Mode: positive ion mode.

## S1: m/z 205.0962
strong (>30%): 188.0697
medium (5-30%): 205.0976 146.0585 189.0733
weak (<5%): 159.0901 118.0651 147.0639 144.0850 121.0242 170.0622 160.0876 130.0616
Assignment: Tryptophan, C11H12N2O2, [M+H]+, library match (level 2). SMILES NC(Cc1c[nH]c2ccccc12)C(=O)O Ambiguous: O=C(O)CNCc1c[nH]c2ccccc12 fits too. (Organoheterocyclic compounds / Indoles and derivatives). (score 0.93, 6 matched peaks). Retention 76 s.
Peaks: 205.0976 precursor; 188.0697 C11H10NO2+ loss of NH3; 159.0901 C10H11N2+ loss of CH2O2; 146.0585 C9H8NO+ loss of C2H5NO; 118.0651 C8H8N+ loss of C3H5NO2

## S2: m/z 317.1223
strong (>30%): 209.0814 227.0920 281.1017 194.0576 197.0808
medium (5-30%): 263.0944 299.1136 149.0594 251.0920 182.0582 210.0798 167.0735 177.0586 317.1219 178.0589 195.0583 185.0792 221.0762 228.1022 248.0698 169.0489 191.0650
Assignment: Ion C14H21O8+, likely [M+H]+ of C14H20O8; structure open. (p = 0.95). Retention 135 s.
Peaks: 317.1219 precursor; 299.1136 C14H19O7+ loss of H2O; 281.1017 C14H17O6+ loss of 2 H2O; 251.0920 C13H15O5+ loss of CH6O3; 227.0920 C11H15O5+ loss of C3H6O3; 209.0814 C11H13O4+ loss of C3H8O4; 197.0808 C10H13O4+ loss of C4H8O4; 185.0792 C9H13O4+ loss of C5H8O4; 169.0489 C8H9O4+ loss of C6H12O4; 149.0594 C9H9O2+ loss of C5H12O6

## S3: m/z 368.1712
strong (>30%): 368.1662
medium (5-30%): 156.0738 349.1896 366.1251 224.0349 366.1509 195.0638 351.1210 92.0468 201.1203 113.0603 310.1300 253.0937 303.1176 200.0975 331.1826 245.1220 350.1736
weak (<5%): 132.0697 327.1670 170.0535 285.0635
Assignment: Unknown. Retention 148 s.

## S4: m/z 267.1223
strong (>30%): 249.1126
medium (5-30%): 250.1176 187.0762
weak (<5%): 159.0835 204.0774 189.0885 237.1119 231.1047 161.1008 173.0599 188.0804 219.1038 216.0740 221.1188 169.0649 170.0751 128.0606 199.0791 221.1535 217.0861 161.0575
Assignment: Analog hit: Citrinin | CC1=c2c(C)c(O)c(C(=O)O)c(O)c2=COC1C | [M+H]+ | delta +16.0313 | +CH4. (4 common, 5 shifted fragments) So [M+H]+ of C14H18O5. The formula is firmer than the structure. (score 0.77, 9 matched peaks). Retention 162 s.
Peaks: 249.1126 C14H17O4+ loss of H2O; 187.0762 C12H11O2+ loss of C2H8O3; 169.0649 C12H9O+ loss of C2H10O4

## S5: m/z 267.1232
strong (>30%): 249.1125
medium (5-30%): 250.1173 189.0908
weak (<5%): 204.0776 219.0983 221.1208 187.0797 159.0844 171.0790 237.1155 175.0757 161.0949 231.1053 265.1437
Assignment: Ion C14H19O5+, likely [M+H]+ of C14H18O5; structure open. (p = 0.97). Retention 164 s.
Peaks: 249.1125 C14H17O4+ loss of H2O; 189.0908 C12H13O2+ loss of C2H6O3

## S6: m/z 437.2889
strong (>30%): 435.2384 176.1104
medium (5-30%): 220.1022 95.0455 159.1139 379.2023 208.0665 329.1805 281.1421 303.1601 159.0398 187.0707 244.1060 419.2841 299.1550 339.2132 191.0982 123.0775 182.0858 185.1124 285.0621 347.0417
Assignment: Not annotated. Retention 231 s.

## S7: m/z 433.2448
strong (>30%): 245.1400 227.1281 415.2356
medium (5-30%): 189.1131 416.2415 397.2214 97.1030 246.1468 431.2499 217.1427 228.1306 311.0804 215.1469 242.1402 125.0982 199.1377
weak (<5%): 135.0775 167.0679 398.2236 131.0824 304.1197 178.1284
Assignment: Best ion formula, uncertain: C21H37O9+. Retention 257 s.
Peaks: 397.2214 C21H33O7+ loss of 2 H2O; 245.1400 C12H21O5+ loss of C9H16O4; 227.1281 C12H19O4+; 217.1427 C11H21O4+; 189.1131 C9H17O4+

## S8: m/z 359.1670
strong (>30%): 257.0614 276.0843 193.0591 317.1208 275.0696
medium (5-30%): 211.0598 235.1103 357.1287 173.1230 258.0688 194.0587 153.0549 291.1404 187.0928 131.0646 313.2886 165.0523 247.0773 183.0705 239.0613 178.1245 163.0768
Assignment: Unassigned. Retention 267 s.

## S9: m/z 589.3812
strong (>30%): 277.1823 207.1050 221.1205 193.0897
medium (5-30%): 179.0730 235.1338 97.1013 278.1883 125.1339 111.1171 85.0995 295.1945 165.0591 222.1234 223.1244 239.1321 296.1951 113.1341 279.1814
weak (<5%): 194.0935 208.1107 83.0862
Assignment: Composition C28H61O8S2+; not identified further. (p = 0.96). Retention 284 s.
Peaks: 295.1945 C14H31O4S+; 277.1823 C14H29O3S+; 239.1321 C10H23O4S+; 235.1338 C14H19O3+; 221.1205 C10H21O3S+; 207.1050 C9H19O3S+; 193.0897 C8H17O3S+; 179.0730 C7H15O3S+; 165.0591 C6H13O3S+; 111.1171 C8H15+; 97.1013 C7H13+; 83.0862 C6H11+

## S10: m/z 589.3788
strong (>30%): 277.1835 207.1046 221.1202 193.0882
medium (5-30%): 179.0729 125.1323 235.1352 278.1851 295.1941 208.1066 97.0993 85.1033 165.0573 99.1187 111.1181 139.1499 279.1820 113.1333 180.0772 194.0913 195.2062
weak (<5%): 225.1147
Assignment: Composition C28H61O8S2+; not identified further. (p = 0.96). Retention 285 s.
Peaks: 295.1941 C14H31O4S+; 277.1835 C14H29O3S+; 235.1352 C11H23O3S+; 225.1147 C9H21O4S+; 221.1202 C10H21O3S+; 207.1046 C9H19O3S+; 193.0882 C8H17O3S+; 179.0729 C7H15O3S+; 165.0573 C6H13O3S+; 125.1323 C9H17+; 113.1333 C8H17+

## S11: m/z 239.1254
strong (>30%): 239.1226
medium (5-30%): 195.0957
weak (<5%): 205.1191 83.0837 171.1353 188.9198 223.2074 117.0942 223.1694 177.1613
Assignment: No confident match or formula. Retention 291 s.

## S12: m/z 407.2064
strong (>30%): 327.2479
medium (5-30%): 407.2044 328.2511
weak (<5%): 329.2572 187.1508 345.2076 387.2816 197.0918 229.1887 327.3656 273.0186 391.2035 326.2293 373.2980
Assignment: Ion C17H36NaO7S+, likely [M+Na]+ of C17H36O7S; structure open. Likely class: Organic sulfuric acids and derivatives. (p = 0.94). Retention 328 s.
Peaks: 407.2044 precursor; 327.2479 C17H36NaO4+ loss of SO3
Ranked candidates for C17H36O7S [M+Na]+: 2-[2-(2-undecoxyethoxy)ethoxy]ethyl hydrogen sulfate, CCCCCCCCCCCOCCOCCOCCOS(=O)(=O)O 0.46; other 0.54

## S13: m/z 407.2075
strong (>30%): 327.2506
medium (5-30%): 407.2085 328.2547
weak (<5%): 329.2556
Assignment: Ion C17H36NaO7S+, likely [M+Na]+ of C17H36O7S; structure open. Likely class: Organic sulfuric acids and derivatives. (p = 0.94). Retention 331 s.
Peaks: 407.2085 precursor; 327.2506 C17H36NaO4+ loss of SO3
Ranked candidates for C17H36O7S [M+Na]+: 2-[2-(2-undecoxyethoxy)ethoxy]ethyl hydrogen sulfate, CCCCCCCCCCCOCCOCCOCCOS(=O)(=O)O 0.46; other 0.54

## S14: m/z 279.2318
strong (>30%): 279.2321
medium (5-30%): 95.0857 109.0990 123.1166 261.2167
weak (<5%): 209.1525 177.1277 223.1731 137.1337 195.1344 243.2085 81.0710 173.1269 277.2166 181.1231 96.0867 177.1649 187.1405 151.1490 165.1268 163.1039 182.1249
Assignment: Composition C18H31O2+; not identified further. (p = 1.00). Retention 356 s.
Peaks: 279.2321 precursor; 243.2085 C18H27+ loss of 2 H2O; 209.1525 C13H21O2+ loss of C5H10; 181.1231 C11H17O2+ loss of C7H14; 177.1649 C13H21+ loss of C5H10O2; 177.1277 C12H17O+ loss of C6H14O; 165.1268 C11H17O+ loss of C7H14O; 151.1490 C11H19+ loss of C7H12O2; 123.1166 C9H15+ loss of C9H16O2; 95.0857 C7H11+ loss of C11H20O2; 81.0710 C6H9+ loss of C12H22O2

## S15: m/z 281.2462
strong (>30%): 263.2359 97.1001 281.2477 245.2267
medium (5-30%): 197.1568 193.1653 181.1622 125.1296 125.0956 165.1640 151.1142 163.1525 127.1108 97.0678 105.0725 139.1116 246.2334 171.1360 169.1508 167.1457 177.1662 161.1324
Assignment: Composition C18H33O2+; not identified further. (p = 0.99). Retention 364 s.
Peaks: 281.2477 precursor; 263.2359 C18H31O+ loss of H2O; 245.2267 C18H29+ loss of 2 H2O; 165.1640 C12H21+ loss of C6H12O2; 139.1116 C9H15O+ loss of C9H18O; 127.1108 C8H15O+ loss of C10H18O; 125.0956 C8H13O+ loss of C10H20O; 97.1001 C7H13+ loss of C11H20O2

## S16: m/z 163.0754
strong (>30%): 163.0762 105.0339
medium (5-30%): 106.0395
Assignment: Composition C10H11O2+; not identified further. (p = 1.00). Retention 369 s.
Peaks: 163.0762 precursor; 105.0339 C7H5O+ loss of C3H6O
Ranked candidates for C10H10O2 [M+H]+: Benzoylacetone, CC(=O)CC(=O)c1ccccc1 0.26; Allyl benzoate, C=CCOC(=O)c1ccccc1 0.21; other 0.53

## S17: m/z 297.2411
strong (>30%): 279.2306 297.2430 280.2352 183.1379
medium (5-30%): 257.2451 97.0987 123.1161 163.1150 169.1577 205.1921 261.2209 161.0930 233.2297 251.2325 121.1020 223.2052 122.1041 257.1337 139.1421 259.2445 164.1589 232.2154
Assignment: Composition C18H33O3+; not identified further. (p = 0.97). Retention 386 s.
Peaks: 297.2430 precursor; 279.2306 C18H31O2+ loss of H2O; 261.2209 C18H29O+ loss of 2 H2O; 223.2052 C15H27O+ loss of C3H6O2; 183.1379 C11H19O2+ loss of C7H14O; 169.1577 C11H21O+ loss of C7H12O2; 123.1161 C9H15+ loss of C9H18O3; 121.1020 C9H13+ loss of C9H20O3

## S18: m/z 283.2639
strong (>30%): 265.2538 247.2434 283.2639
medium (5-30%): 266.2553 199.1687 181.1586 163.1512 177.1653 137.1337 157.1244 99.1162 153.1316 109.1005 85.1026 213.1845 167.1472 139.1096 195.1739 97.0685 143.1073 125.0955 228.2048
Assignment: Composition C18H35O2+; not identified further. (p = 1.00). Retention 390 s.
Peaks: 283.2639 precursor; 265.2538 C18H33O+ loss of H2O; 247.2434 C18H31+ loss of 2 H2O; 213.1845 C13H25O2+ loss of C5H10; 199.1687 C12H23O2+ loss of C6H12; 195.1739 C13H23O+ loss of C5H12O; 181.1586 C12H21O+ loss of C6H14O; 143.1073 C8H15O2+ loss of C10H20; 125.0955 C8H13O+ loss of C10H22O; 109.1005 C8H13+ loss of C10H22O2; 99.1162 C7H15+ loss of C11H20O2

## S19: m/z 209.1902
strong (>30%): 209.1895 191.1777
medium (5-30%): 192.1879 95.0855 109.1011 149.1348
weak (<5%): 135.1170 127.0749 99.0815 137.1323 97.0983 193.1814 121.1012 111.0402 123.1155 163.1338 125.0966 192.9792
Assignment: Composition C14H25O+; not identified further. (p = 1.00). Retention 394 s.
Peaks: 209.1895 precursor; 191.1777 C14H23+ loss of H2O; 137.1323 C10H17+ loss of C4H8O; 135.1170 C10H15+ loss of C4H10O; 123.1155 C9H15+ loss of C5H10O; 121.1012 C9H13+ loss of C5H12O; 109.1011 C8H13+ loss of C6H12O; 99.0815 C6H11O+ loss of C8H14; 95.0855 C7H11+ loss of C7H14O

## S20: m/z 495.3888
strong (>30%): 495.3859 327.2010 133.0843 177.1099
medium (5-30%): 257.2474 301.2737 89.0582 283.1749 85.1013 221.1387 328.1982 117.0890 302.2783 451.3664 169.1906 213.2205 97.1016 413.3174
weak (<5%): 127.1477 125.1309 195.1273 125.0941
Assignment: Ion C26H55O8+, likely [M+H]+ of C26H54O8; structure open. Likely class: Organooxygen compounds. (p = 0.95). Retention 399 s.
Peaks: 495.3859 precursor; 327.2010 C14H31O8+ loss of C12H24; 301.2737 C18H37O3+ loss of C8H18O5; 283.1749 C12H27O7+; 257.2474 C16H33O2+; 221.1387 C10H21O5+; 213.2205 C14H29O+; 127.1477 C9H19+; 125.1309 C9H17+; 97.1016 C7H13+; 89.0582 C4H9O2+; 85.1013 C6H13+
Ranked candidates for C26H54O8 [M+H]+: Dodecylheptaglycol, CCCCCCCCCCCCOCCOCCOCCOCCOCCOCCOCCO 0.48; other 0.52

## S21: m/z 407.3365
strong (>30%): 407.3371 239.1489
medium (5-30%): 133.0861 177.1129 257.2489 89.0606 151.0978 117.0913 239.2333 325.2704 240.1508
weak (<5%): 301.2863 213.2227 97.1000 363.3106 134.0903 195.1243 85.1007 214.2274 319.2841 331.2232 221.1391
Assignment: [M+H]+ of C22H46O6. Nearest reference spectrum Laureth-5, CCCCCCCCCCCCOCCOCCOCCOCCOCCO; the fit is partial, so an isomer is as likely. The spectrum does not place double bonds or branches. Belongs to Organooxygen compounds. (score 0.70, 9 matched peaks). Retention 402 s.
Peaks: 407.3371 precursor; 239.1489 C10H23O6+ loss of C12H24; 117.0913 C6H13O2+; 97.1000 C7H13+; 85.1007 C6H13+

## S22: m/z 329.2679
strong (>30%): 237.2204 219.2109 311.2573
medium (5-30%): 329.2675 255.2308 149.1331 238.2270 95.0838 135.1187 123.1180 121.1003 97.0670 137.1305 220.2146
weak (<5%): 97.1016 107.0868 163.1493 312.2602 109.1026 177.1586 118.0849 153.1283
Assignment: Composition C19H37O4+; not identified further. (p = 1.00). Retention 406 s.
Peaks: 329.2675 precursor; 311.2573 C19H35O3+ loss of H2O; 255.2308 C16H31O2+ loss of C3H6O2; 237.2204 C16H29O+ loss of C3H8O3; 219.2109 C16H27+ loss of C3H10O4; 149.1331 C11H17+ loss of C8H20O4; 123.1180 C9H15+; 121.1003 C9H13+; 97.1016 C7H13+

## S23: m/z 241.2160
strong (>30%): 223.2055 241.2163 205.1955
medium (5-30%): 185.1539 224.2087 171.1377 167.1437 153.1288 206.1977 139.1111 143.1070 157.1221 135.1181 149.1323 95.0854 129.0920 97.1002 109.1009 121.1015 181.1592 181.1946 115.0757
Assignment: Ion C15H29O2+, likely [M+H]+ of C15H28O2; structure open. (p = 0.94). Retention 410 s.
Peaks: 241.2163 precursor; 223.2055 C15H27O+ loss of H2O; 205.1955 C15H25+ loss of 2 H2O; 185.1539 C11H21O2+ loss of C4H8; 181.1946 C13H25+ loss of C2H4O2; 181.1592 C12H21O+ loss of C3H8O; 171.1377 C10H19O2+ loss of C5H10; 167.1437 C11H19O+ loss of C4H10O; 157.1221 C9H17O2+ loss of C6H12; 143.1070 C8H15O2+ loss of C7H14; 139.1111 C9H15O+ loss of C6H14O; 129.0920 C7H13O2+ loss of C8H16; 121.1015 C9H13+ loss of C6H16O2; 115.0757 C6H11O2+ loss of C9H18; 109.1009 C8H13+ loss of C7H16O2; 97.1002 C7H13+ loss of C8H16O2; 95.0854 C7H11+ loss of C8H18O2

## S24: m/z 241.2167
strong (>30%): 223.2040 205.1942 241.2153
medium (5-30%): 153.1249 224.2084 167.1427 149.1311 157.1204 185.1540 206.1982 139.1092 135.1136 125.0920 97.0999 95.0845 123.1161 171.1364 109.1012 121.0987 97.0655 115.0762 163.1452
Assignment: Ion C15H29O2+, likely [M+H]+ of C15H28O2; structure open. (p = 0.94). Retention 413 s.
Peaks: 241.2153 precursor; 223.2040 C15H27O+ loss of H2O; 205.1942 C15H25+ loss of 2 H2O; 185.1540 C11H21O2+ loss of C4H8; 171.1364 C10H19O2+ loss of C5H10; 167.1427 C11H19O+ loss of C4H10O; 123.1161 C9H15+ loss of C6H14O2; 115.0762 C6H11O2+ loss of C9H18; 109.1012 C8H13+ loss of C7H16O2; 97.0999 C7H13+ loss of C8H16O2; 97.0655 C6H9O+ loss of C9H20O; 95.0845 C7H11+ loss of C8H18O2

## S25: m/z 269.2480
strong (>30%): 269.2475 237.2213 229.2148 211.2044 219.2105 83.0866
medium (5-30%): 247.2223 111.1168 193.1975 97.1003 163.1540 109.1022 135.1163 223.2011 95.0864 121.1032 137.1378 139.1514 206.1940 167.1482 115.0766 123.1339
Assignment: Composition C17H33O2+; not identified further. (p = 0.94). Retention 413 s.
Peaks: 269.2475 precursor; 237.2213 C16H29O+ loss of CH4O; 229.2148 C14H29O2+ loss of C3H4; 219.2105 C16H27+ loss of CH6O2; 211.2044 C14H27O+ loss of C3H6O; 135.1163 C10H15+ loss of C7H18O2; 111.1168 C8H15+ loss of C9H18O2; 109.1022 C8H13+ loss of C9H20O2; 97.1003 C7H13+ loss of C10H20O2; 95.0864 C7H11+ loss of C10H22O2; 83.0866 C6H11+ loss of C11H22O2

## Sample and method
Organism: Homo sapiens
Instrument: maXis
Preparation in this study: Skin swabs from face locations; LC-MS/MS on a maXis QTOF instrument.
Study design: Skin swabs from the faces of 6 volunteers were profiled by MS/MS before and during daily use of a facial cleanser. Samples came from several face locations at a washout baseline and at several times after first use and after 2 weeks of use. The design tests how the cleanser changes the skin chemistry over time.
Sample: time: day 1, 24 hours after first use; treatment: Colgate facial cleanser; material: facial skin swab
Title: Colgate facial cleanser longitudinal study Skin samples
